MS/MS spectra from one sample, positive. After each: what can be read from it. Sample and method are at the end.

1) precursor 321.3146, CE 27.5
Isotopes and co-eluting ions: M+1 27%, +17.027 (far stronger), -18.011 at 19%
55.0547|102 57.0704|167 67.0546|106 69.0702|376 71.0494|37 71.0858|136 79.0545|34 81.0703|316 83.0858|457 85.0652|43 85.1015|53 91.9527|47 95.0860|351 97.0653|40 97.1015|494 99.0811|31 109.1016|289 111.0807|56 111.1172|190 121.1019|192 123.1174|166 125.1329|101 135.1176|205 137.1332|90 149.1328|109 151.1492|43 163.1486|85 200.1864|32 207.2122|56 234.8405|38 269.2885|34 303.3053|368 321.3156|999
Composition C22H41O+; not identified further. Likely class: Fatty Acyls. Eluted at 5.8 min.
Peak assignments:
- 55.0547: C4H7+
- 57.0704: C4H9+
- 67.0546: C5H7+
- 69.0702: C5H9+
- 71.0494: C4H7O+
- 71.0858: C5H11+
- 79.0545: C6H7+
- 81.0703: C6H9+
- 83.0858: C6H11+
- 85.0652: C5H9O+
- 85.1015: C6H13+
- 95.0860: C7H11+
- 97.0653: C6H9O+
- 97.1015: C7H13+
- 99.0811: C6H11O+
- 109.1016: C8H13+
- 111.0807: C7H11O+
- 111.1172: C8H15+
- 121.1019: C9H13+
- 123.1174: C9H15+
- 125.1329: C9H17+
- 135.1176: C10H15+
- 137.1332: C10H17+
- 149.1328: C11H17+
- 151.1492: C11H19+
- 163.1486: C12H19+
- 207.2122: C15H27+
- 303.3053: C22H39+
- 321.3156: C22H41O+ precursor

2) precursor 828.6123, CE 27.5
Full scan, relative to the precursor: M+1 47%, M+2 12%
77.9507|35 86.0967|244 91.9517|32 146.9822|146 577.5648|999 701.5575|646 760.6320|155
Composition C44H88NNaO9P+; not identified further. This ion alone may not settle the call. Eluted at 8.7 min.
Peak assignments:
- 86.0967: C5H12N+
- 146.9822: C2H5NaO4P+

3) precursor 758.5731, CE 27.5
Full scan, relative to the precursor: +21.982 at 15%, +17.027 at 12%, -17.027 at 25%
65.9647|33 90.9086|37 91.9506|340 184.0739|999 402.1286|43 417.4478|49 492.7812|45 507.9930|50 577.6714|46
PC 34:2, C42H80NO8P, [M+H]+; phosphatidylcholine by its class-specific fragments. Eluted at 8.9 min.
Peak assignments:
- 184.0739: C5H15NO4P+
- 417.4478: C30H57+

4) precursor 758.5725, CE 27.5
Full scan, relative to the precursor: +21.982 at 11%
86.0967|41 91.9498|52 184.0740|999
Fragments are those of a phosphatidylcholine. Mass fits PC 34:2, C42H80NO8P, as [M+H]+. Eluted at 9.3 min.
Peak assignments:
- 86.0967: C5H12N+
- 184.0740: C5H15NO4P+

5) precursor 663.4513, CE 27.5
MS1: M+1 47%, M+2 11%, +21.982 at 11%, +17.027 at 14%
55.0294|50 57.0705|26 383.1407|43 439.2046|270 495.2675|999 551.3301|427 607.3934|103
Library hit: Tris(2,4-di-tert-butylphenyl)phosphate; C42H63O4P; [M+H]+; CC(C)(C)c1ccc(OP(=O)(Oc2ccc(C(C)(C)C)cc2C(C)(C)C)Oc2ccc(C(C)(C)C)cc2C(C)(C)C)c(C(C)(C)C)c1. Eluted at 10.0 min.
Peak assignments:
- 383.1407: C22H24O4P+
- 439.2046: C26H32O4P+
- 495.2675: C30H40O4P+
- 551.3301: C34H48O4P+
- 607.3934: C38H56O4P+

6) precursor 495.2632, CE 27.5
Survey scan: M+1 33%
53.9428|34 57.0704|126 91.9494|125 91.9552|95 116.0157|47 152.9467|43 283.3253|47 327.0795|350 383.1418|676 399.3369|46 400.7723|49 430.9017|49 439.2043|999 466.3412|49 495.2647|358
Composition C30H40O4P+; not identified further. May be an in-source fragment. Eluted at 10.1 min.
Peak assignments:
- 57.0704: C4H9+
- 327.0795: C18H16O4P+
- 383.1418: C22H24O4P+
- 439.2043: C26H32O4P+
- 495.2647: C30H40O4P+ precursor

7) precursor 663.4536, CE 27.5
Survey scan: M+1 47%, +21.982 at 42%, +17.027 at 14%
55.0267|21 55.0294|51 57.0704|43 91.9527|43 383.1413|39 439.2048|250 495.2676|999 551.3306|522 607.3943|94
[M+H]+ of Tris(2,4-di-tert-butylphenyl)phosphate (C42H63O4P); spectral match. CC(C)(C)c1ccc(OP(=O)(Oc2ccc(C(C)(C)C)cc2C(C)(C)C)Oc2ccc(C(C)(C)C)cc2C(C)(C)C)c(C(C)(C)C)c1. Eluted at 10.4 min.
Peak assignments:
- 383.1413: C22H24O4P+
- 439.2048: C26H32O4P+
- 495.2676: C30H40O4P+
- 551.3306: C34H48O4P+
- 607.3943: C38H56O4P+

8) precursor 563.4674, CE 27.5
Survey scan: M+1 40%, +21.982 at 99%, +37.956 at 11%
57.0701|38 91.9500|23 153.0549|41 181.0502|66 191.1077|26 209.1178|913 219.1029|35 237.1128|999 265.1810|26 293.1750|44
Composition C35H63O5+; not identified further. Eluted at 10.6 min.
Peak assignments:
- 153.0549: C8H9O3+
- 181.0502: C9H9O4+
- 209.1178: C12H17O3+
- 237.1128: C13H17O4+
- 293.1750: C17H25O4+

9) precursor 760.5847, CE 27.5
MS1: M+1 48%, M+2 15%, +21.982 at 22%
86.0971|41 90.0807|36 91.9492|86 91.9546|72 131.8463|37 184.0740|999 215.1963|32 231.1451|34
phosphatidylcholine; PC 34:1; C42H82NO8P; [M+H]+. Eluted at 10.8 min.
Peak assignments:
- 86.0971: C5H12N+
- 184.0740: C5H15NO4P+

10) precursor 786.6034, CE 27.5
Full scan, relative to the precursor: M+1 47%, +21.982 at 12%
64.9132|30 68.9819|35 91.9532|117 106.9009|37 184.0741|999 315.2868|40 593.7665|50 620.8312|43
[M+H]+ of PC 36:2, C44H84NO8P (rule-based lipid annotation). Eluted at 11.3 min.
Peak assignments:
- 184.0741: C5H15NO4P+

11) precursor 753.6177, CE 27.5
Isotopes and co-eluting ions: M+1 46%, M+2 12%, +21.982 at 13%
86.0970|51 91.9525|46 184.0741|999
No annotation. Eluted at 12.1 min.

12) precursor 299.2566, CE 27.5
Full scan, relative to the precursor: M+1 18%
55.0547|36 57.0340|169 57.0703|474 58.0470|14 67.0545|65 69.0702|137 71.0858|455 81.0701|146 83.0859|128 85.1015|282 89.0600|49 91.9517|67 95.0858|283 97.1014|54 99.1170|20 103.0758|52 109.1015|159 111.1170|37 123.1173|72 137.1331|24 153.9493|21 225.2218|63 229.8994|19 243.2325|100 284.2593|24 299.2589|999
Composition C18H35O3+; not identified further. Eluted at 13.4 min.
Peak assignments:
- 55.0547: C4H7+
- 57.0340: C3H5O+
- 57.0703: C4H9+
- 67.0545: C5H7+
- 69.0702: C5H9+
- 71.0858: C5H11+
- 81.0701: C6H9+
- 83.0859: C6H11+
- 85.1015: C6H13+
- 95.0858: C7H11+
- 97.1014: C7H13+
- 99.1170: C7H15+
- 103.0758: C5H11O2+
- 109.1015: C8H13+
- 111.1170: C8H15+
- 123.1173: C9H15+
- 137.1331: C10H17+
- 225.2218: C15H29O+
- 243.2325: C15H31O2+
- 299.2589: C18H35O3+ precursor

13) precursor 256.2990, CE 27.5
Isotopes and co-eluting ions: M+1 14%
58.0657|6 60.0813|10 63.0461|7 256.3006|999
Composition C17H38N+; not identified further. Eluted at 15.0 min.
Peak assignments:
- 58.0657: C3H8N+
- 60.0813: C3H10N+
- 256.3006: C17H38N+ precursor

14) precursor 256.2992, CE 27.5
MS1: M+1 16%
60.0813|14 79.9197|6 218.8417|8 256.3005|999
Composition C17H38N+; not identified further. Eluted at 16.2 min.
Peak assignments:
- 60.0813: C3H10N+
- 256.3005: C17H38N+ precursor

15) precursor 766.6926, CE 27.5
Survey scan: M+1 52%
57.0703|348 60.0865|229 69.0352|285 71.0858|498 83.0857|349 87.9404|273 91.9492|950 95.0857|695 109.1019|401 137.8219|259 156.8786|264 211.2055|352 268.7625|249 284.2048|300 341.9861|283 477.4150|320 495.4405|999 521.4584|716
triacylglycerol; TG 44:1; C47H88O6; [M+NH4]+. Eluted at 19.7 min.
Peak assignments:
- 57.0703: C4H9+
- 71.0858: C5H11+
- 83.0857: C6H11+
- 95.0857: C7H11+
- 109.1019: C8H13+
- 211.2055: C14H27O+
- 477.4150: C27H57O6+
- 495.4405: C31H59O4+
- 521.4584: C33H61O4+

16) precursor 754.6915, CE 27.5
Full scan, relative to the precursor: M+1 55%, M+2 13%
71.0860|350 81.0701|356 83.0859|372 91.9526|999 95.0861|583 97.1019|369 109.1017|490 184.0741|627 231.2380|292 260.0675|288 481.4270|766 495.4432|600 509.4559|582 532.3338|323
Lipid: TG 43:0 (C46H88O6, [M+NH4]+). Eluted at 19.8 min.
Peak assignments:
- 71.0860: C5H11+
- 81.0701: C6H9+
- 83.0859: C6H11+
- 95.0861: C7H11+
- 97.1019: C7H13+
- 109.1017: C8H13+
- 481.4270: C30H57O4+
- 495.4432: C31H59O4+
- 509.4559: C32H61O4+

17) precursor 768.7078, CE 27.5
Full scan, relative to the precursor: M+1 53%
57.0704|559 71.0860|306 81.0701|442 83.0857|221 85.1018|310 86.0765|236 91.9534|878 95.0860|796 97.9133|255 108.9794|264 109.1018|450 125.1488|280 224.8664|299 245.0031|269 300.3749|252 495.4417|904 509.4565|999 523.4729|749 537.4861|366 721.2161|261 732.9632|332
Lipid: TG 44:0 (C47H90O6, [M+NH4]+). Eluted at 20.1 min.
Peak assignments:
- 57.0704: C4H9+
- 71.0860: C5H11+
- 81.0701: C6H9+
- 83.0857: C6H11+
- 85.1018: C6H13+
- 95.0860: C7H11+
- 109.1018: C8H13+
- 495.4417: C31H59O4+
- 509.4565: C32H61O4+
- 523.4729: C33H63O4+
- 537.4861: C34H65O4+

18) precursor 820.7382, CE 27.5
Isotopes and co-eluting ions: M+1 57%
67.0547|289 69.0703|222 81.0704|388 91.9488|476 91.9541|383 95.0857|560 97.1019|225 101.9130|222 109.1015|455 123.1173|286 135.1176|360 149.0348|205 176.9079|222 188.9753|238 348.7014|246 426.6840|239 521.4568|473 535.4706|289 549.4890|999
Ion C51H98NO6+, likely [M+NH4]+ of C51H94O6; structure open. Eluted at 20.2 min.
Peak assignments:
- 67.0547: C5H7+
- 69.0703: C5H9+
- 81.0704: C6H9+
- 95.0857: C7H11+
- 97.1019: C7H13+
- 109.1015: C8H13+
- 123.1173: C9H15+
- 135.1176: C10H15+
- 521.4568: C33H61O4+
- 535.4706: C34H63O4+
- 549.4890: C35H65O4+

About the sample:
Instrument: Thermo Q Exactive Orbitrap
Study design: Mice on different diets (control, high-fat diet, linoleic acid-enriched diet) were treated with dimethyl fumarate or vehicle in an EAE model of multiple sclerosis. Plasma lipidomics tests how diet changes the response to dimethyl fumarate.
This injection: run type: blank
Dataset: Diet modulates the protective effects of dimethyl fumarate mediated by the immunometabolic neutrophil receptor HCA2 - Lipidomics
